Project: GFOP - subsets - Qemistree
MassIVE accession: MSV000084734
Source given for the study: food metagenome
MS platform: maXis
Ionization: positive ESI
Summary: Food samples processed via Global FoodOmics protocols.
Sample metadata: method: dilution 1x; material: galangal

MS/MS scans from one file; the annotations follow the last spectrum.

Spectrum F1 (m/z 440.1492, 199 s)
76.021 [92] <C2H6NS+>
105.070 [125] <C8H9+>
130.049 [143] <C5H8NO3+>
133.064 [1000] <C9H9O+>
134.068 [114]
144.011 [131] <C5H6NO2S+>
162.022 [489] <C5H8NO3S+>
179.049 [531]
233.058 [223]
308.091 [211]
Spectrum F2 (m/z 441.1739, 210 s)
137.132 [39] <C10H17+>
271.043 [53]
289.054 [228] <C11H13O9+>
355.172 [52] <C16H28NaO7+>
389.149 [82]
397.183 [179] <C18H30NaO8+>
398.185 [36]
407.159 [69]
431.163 [36]
441.174 [1000] <C19H30NaO10+ (precursor)>
Spectrum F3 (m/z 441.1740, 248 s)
191.145 [17]
193.119 [40] <C10H18NaO2+>
337.163 [31]
355.173 [217] <C16H28NaO7+>
356.180 [43]
389.150 [26]
397.184 [769] <C18H30NaO8+>
398.188 [156]
399.190 [20]
441.174 [1000] <C19H30NaO10+ (precursor)>
Spectrum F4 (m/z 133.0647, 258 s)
79.054 [306] <C6H7+>
94.041 [176] <C6H6O+•>
95.049 [310] <C6H7O+>
103.054 [625] <C8H7+>
105.045 [584]
105.070 [1000] <C8H9+>
107.049 [366] <C7H7O+>
115.054 [511] <C9H7+>
131.049 [354]
133.065 [467] <C9H9O+ (precursor)>
Spectrum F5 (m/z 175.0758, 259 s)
79.055 [73] <C6H7+>
103.054 [147] <C8H7+>
105.045 [64]
105.070 [704] <C8H9+>
106.073 [55]
107.049 [43] <C7H7O+>
115.054 [117] <C9H7+>
131.049 [74] <C9H7O+>
133.064 [1000] <C9H9O+>
134.068 [103]
Spectrum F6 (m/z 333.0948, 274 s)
105.035 [54]
105.067 [77]
121.066 [113]
122.068 [62]
133.065 [698] <C9H9O+>
134.068 [127]
149.059 [1000] <C9H9O2+>
150.064 [127]
273.072 [153] <C13H14NaO5+>
333.097 [174] <C15H18NaO7+ (precursor)>
Spectrum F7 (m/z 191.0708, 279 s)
91.054 [76] <C7H7+>
95.049 [66]
103.054 [454] <C8H7+>
105.045 [135]
107.050 [91] <C7H7O+>
119.050 [43] <C8H7O+>
121.065 [150] <C8H9O+>
131.049 [1000] <C9H7O+>
132.052 [65]
149.060 [677] <C9H9O2+>
Spectrum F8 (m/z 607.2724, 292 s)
289.051 [67]
501.284 [73]
503.262 [90]
545.272 [353] <C28H42NaO9+>
546.277 [69]
563.283 [221] <C28H44NaO10+>
564.285 [90]
589.262 [198] <C29H42NaO11+>
590.268 [63]
607.273 [1000] <C29H44NaO12+ (precursor)>
Spectrum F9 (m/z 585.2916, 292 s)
135.117 [231] <C10H15+>
147.117 [145] <C11H15+>
175.149 [136]
189.164 [1000] <C14H21+>
190.172 [709] <C14H22+•>
191.177 [149]
215.179 [134] <C16H23+>
301.217 [755] <C20H29O2+>
302.221 [163]
319.228 [381]
Spectrum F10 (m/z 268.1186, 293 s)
93.072 [57]
103.054 [133] <C8H7+>
107.050 [59]
119.049 [254] <C8H7O+>
121.064 [571] <C8H9O+>
134.037 [42]
149.060 [1000] <C9H9O2+>
Spectrum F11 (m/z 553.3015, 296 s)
135.117 [149] <C10H15+>
147.116 [157] <C11H15+>
189.165 [307]
191.179 [438] <C14H23+>
213.163 [146] <C16H21+>
269.227 [863] <C20H29+>
270.229 [161]
287.237 [1000] <C20H31O+>
288.240 [223]
373.238 [265] <C23H33O4+>
Spectrum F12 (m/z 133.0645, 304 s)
79.054 [283] <C6H7+>
94.041 [240] <C6H6O+•>
95.049 [313] <C6H7O+>
103.054 [682] <C8H7+>
105.045 [856]
105.069 [1000] <C8H9+>
107.048 [453] <C7H7O+>
115.054 [698] <C9H7+>
131.049 [521]
133.065 [462] <C9H9O+ (precursor)>

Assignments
F1 (440.1492): Ion C19H26N3O7S+, likely [M+H]+ of C19H25N3O7S; structure open. Likely class: Carboxylic acids and derivatives.
Possible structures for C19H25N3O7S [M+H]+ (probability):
- O=C(O)CNC(=O)C(CS)NC(=O)CCC(NCC=Cc1ccc(O)cc1)C(=O)O (in silico), p=18%
- NC(CCC(=O)NC(CSC(CC=O)c1ccccc1)C(=O)NCC(=O)O)C(=O)O, p=13%
- NC(CCC(=O)NC(CSCC=Cc1ccc(O)cc1)C(=O)NCC(=O)O)C(=O)O, p=9%
- something else, p=60%
F2 (441.1739): Ion C19H30NaO10+, likely [M+Na]+ of C19H30O10; structure open. (p = 0.94)
F3 (441.1740): Ion C19H30NaO10+, likely [M+Na]+ of C19H30O10; structure open. (p = 0.92)
F4 (133.0647): Ion formula C9H9O+; adduct and structure open. (p = 0.99).
Possible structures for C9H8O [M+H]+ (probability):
- 2H-1-Benzopyran, C1=Cc2ccccc2OC1, p=17%
- 4-prop-2-ynylphenol, C#CCc1ccc(O)cc1, p=8%
- something else, p=75%
F5 (175.0758): Ion formula C11H11O2+; adduct and structure open.
F6 (333.0948): Ion C15H18NaO7+, likely [M+Na]+ of C15H18O7; structure open. (p = 0.91).
Possible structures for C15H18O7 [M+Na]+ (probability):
- [3,5-bis(acetyloxymethyl)-4-hydroxyphenyl]methyl acetate, CC(=O)OCc1cc(COC(C)=O)c(O)c(COC(C)=O)c1, p=11%
- something else, p=89%
F7 (191.0708): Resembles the [M+H-H2O]+ spectrum of Tropic acid (O=C(O)C(CO)c1ccccc1, m/z 149.0597); the precursor differs by +C2H2O. 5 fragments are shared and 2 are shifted. Ion formula C11H11O3+. The link is tentative.
F8 (607.2724): Ion C29H44NaO12+, likely [M+Na]+ of C29H44O12; structure open.
F9 (585.2916): Ion formula C29H45O12+; adduct and structure open.
F10 (268.1186): Ion formula C13H18NO5+; adduct and structure open.
F11 (553.3015): Ion formula C29H45O10+; adduct and structure open.
F12 (133.0645): Ion formula C9H9O+; adduct and structure open.
Possible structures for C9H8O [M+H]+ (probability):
- 2H-1-Benzopyran, C1=Cc2ccccc2OC1, p=17%
- 4-prop-2-ynylphenol, C#CCc1ccc(O)cc1, p=8%
- something else, p=75%
